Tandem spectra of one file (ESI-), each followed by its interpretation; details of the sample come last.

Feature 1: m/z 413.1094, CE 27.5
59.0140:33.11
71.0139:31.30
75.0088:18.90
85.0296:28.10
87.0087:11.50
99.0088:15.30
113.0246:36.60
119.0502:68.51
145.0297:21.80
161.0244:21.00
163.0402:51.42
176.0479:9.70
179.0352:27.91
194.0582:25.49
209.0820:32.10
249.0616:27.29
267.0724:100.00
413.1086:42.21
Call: C18H21O11-; most likely C18H22O11 as [M-H]-. No structure assigned. Confidence 0.97.
Assigned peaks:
59.0140 C2H3O2-
71.0139 C3H3O2-
75.0088 C2H3O3-
85.0296 C4H5O2-
87.0087 C3H3O3-
99.0088 C4H3O3-
113.0246 C5H5O3-
119.0502 C8H7O-
145.0297 C9H5O2-
161.0244 C9H5O3-
163.0402 C9H7O3-
179.0352 C9H7O4-
194.0582 C10H10O4-•
209.0820 C11H13O4-
249.0616 C9H13O8-
267.0724 C9H15O9-
413.1086 precursor
Possible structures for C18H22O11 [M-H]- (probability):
O=C(C=Cc1ccc(O)cc1)OCC(O)COC1OC(C(=O)O)C(O)C(O)C1O (in silico), p=10%
O=C(C=Cc1ccc(O)cc1)OCC(CO)OC1OC(C(=O)O)C(O)C(O)C1O (in silico), p=3%
something else, p=87%

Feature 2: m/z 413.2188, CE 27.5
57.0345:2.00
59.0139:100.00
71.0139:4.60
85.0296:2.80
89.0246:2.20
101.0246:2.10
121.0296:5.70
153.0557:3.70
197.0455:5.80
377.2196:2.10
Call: C21H33O8-; most likely C21H34O8 as [M-H]-. No structure assigned. Confidence 0.96.
Assigned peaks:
59.0139 C2H3O2-
71.0139 C3H3O2-
121.0296 C7H5O2-
197.0455 C9H9O5-
Possible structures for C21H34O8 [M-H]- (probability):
CC(=O)OC1C(OC(C)CCC2C(C)=CC(=O)CC2(C)C)OC(CO)C(O)C1O (in silico), p=10%
something else, p=90%

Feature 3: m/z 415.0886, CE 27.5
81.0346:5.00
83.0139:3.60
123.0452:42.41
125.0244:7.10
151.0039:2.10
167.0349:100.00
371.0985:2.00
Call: C17H19O12-; most likely C17H20O12 as [M-H]-. No structure assigned. Class: Organooxygen compounds. Confidence 0.97.
Assigned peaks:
81.0346 C5H5O-
123.0452 C7H7O2-
125.0244 C6H5O3-
167.0349 C8H7O4-
Possible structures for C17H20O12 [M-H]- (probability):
CC(=O)c1c(O)cc(OC2OC(COC(=O)CC(=O)O)C(O)C(O)C2O)cc1O (in silico), p=9%
CC(=O)c1c(O)cc(O)cc1OC1OC(COC(=O)CC(=O)O)C(O)C(O)C1O (in silico), p=3%
something else, p=88%

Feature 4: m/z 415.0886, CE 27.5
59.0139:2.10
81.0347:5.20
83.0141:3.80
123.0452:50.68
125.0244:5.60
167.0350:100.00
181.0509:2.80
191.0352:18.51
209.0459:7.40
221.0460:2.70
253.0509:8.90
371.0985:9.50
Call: C17H19O12-; most likely C17H20O12 as [M-H]-. No structure assigned. Class: Organooxygen compounds. Confidence 0.98.
Assigned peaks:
81.0347 C5H5O-
123.0452 C7H7O2-
125.0244 C6H5O3-
167.0350 C8H7O4-
191.0352 C10H7O4-
209.0459 C10H9O5-
253.0509 C15H9O4-
371.0985 C16H19O10- (loss of CO2)
Possible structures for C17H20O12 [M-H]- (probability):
CC(=O)c1c(O)cc(OC2OC(COC(=O)CC(=O)O)C(O)C(O)C2O)cc1O (in silico), p=9%
CC(=O)c1c(O)cc(O)cc1OC1OC(COC(=O)CC(=O)O)C(O)C(O)C1O (in silico), p=3%
something else, p=88%

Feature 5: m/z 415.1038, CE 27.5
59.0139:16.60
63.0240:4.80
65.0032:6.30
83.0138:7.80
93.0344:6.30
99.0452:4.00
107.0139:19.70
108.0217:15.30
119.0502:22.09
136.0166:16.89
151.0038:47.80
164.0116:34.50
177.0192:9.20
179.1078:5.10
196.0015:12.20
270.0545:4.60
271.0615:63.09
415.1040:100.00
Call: C21H19O9-; most likely C21H20O9 as [M-H]-. No structure assigned. Class: Flavonoids. Confidence 0.94.
Assigned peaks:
59.0139 C2H3O2-
63.0240 C5H3-
65.0032 C4HO-
83.0138 C4H3O2-
93.0344 C6H5O-
99.0452 C5H7O2-
108.0217 C6H4O2-•
119.0502 C8H7O-
136.0166 C7H4O3-•
177.0192 C9H5O4-
271.0615 C15H11O5-
415.1040 precursor

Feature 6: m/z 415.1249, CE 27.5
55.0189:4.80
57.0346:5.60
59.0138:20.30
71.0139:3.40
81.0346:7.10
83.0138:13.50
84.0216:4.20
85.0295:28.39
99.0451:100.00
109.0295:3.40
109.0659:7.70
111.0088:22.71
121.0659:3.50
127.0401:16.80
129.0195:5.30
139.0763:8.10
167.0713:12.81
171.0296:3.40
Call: Ion formula C18H23O11-; adduct and structure open. Confidence 0.95.
Assigned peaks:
55.0189 C3H3O-
57.0346 C3H5O-
59.0138 C2H3O2-
81.0346 C5H5O-
83.0138 C4H3O2-
85.0295 C4H5O2-
99.0451 C5H7O2-
109.0659 C7H9O-
111.0088 C5H3O3-
127.0401 C6H7O3-
129.0195 C5H5O4-
139.0763 C8H11O2-
167.0713 C9H11O3-

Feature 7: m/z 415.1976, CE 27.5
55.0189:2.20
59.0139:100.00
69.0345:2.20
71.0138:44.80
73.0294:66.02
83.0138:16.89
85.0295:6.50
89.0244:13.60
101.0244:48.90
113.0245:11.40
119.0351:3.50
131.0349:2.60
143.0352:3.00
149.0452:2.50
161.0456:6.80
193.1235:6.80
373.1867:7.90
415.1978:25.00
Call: Ion formula C20H31O9-; adduct and structure open. Confidence 1.00.
Assigned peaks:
59.0139 C2H3O2-
71.0138 C3H3O2-
73.0294 C3H5O2-
83.0138 C4H3O2-
85.0295 C4H5O2-
89.0244 C3H5O3-
101.0244 C4H5O3-
113.0245 C5H5O3-
161.0456 C6H9O5-
193.1235 C12H17O2-
373.1867 C18H29O8- (loss of C2H2O)
415.1978 precursor

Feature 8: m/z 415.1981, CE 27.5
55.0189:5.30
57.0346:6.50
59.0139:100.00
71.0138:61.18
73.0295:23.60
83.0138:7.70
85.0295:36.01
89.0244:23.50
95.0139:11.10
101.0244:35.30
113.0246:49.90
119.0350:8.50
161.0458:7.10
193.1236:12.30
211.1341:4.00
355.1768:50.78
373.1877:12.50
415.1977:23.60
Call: Ion formula C20H31O9-; adduct and structure open. Confidence 1.00.
Assigned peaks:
55.0189 C3H3O-
57.0346 C3H5O-
59.0139 C2H3O2-
71.0138 C3H3O2-
73.0295 C3H5O2-
83.0138 C4H3O2-
85.0295 C4H5O2-
89.0244 C3H5O3-
95.0139 C5H3O2-
101.0244 C4H5O3-
113.0246 C5H5O3-
119.0350 C4H7O4-
161.0458 C6H9O5-
193.1236 C12H17O2-
211.1341 C12H19O3-
355.1768 C18H27O7- (loss of C2H4O2)
373.1877 C18H29O8- (loss of C2H2O)
415.1977 precursor

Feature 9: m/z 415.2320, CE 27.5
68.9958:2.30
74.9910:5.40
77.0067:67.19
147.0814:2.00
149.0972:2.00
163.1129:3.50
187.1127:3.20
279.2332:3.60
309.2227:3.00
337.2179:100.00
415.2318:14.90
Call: Ion formula C25H35O3S-; adduct and structure open. Confidence 0.92.
Assigned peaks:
74.9910 C2H3OS-
77.0067 C2H5OS-
337.2179 C23H29O2- (loss of C2H6OS)
415.2318 precursor

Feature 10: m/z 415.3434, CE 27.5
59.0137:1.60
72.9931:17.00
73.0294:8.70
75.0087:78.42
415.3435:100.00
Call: C24H47O5-; most likely C24H48O5 as [M-H]-. No structure assigned. Class: Fatty Acyls. Confidence 0.95.
Assigned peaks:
72.9931 C2HO3-
73.0294 C3H5O2-
75.0087 C2H3O3-
415.3435 precursor
Possible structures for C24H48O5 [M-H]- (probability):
CCCCCCCCCCCCCCCCCCCC(O)CC(O)C(O)C(=O)O (in silico), p=9%
CCCCCCCCCCCCCCCCCCCCC(O)C(O)C(O)C(=O)O (in silico), p=4%
O=C(O)C(O)C(O)CCCCCCCCCCCCCCCCCCCCCO (in silico), p=4%
something else, p=83%

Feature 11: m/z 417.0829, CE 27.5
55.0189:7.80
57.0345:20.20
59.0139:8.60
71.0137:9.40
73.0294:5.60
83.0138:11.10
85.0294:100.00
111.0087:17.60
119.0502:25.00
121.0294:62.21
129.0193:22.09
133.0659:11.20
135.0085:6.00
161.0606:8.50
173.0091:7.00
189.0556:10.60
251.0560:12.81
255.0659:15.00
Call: C20H17O10-; most likely C20H18O10 as [M-H]-. No structure assigned. Confidence 0.99.
Assigned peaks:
55.0189 C3H3O-
57.0345 C3H5O-
59.0139 C2H3O2-
71.0137 C3H3O2-
73.0294 C3H5O2-
83.0138 C4H3O2-
85.0294 C4H5O2-
111.0087 C5H3O3-
119.0502 C8H7O-
121.0294 C7H5O2-
129.0193 C5H5O4-
133.0659 C9H9O-
161.0606 C10H9O2-
173.0091 C6H5O6-
189.0556 C11H9O3-
251.0560 C12H11O6-
255.0659 C15H11O4-

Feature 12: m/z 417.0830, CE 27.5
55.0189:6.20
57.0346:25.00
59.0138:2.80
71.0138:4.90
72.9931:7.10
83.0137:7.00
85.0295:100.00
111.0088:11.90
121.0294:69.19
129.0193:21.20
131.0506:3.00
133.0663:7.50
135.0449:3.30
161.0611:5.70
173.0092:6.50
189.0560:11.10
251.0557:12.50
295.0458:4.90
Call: C20H17O10-; most likely C20H18O10 as [M-H]-. No structure assigned. Confidence 1.00.
Assigned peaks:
55.0189 C3H3O-
57.0346 C3H5O-
71.0138 C3H3O2-
72.9931 C2HO3-
83.0137 C4H3O2-
85.0295 C4H5O2-
111.0088 C5H3O3-
121.0294 C7H5O2-
129.0193 C5H5O4-
133.0663 C9H9O-
161.0611 C10H9O2-
173.0092 C6H5O6-
189.0560 C11H9O3-
251.0557 C12H11O6-
295.0458 C13H11O8-

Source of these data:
Source given for the study: Glycine max
Mass spectrometer: Q Exactive
Study: Reference metabolome of Glycine max, several tissues, redundant spectra removed
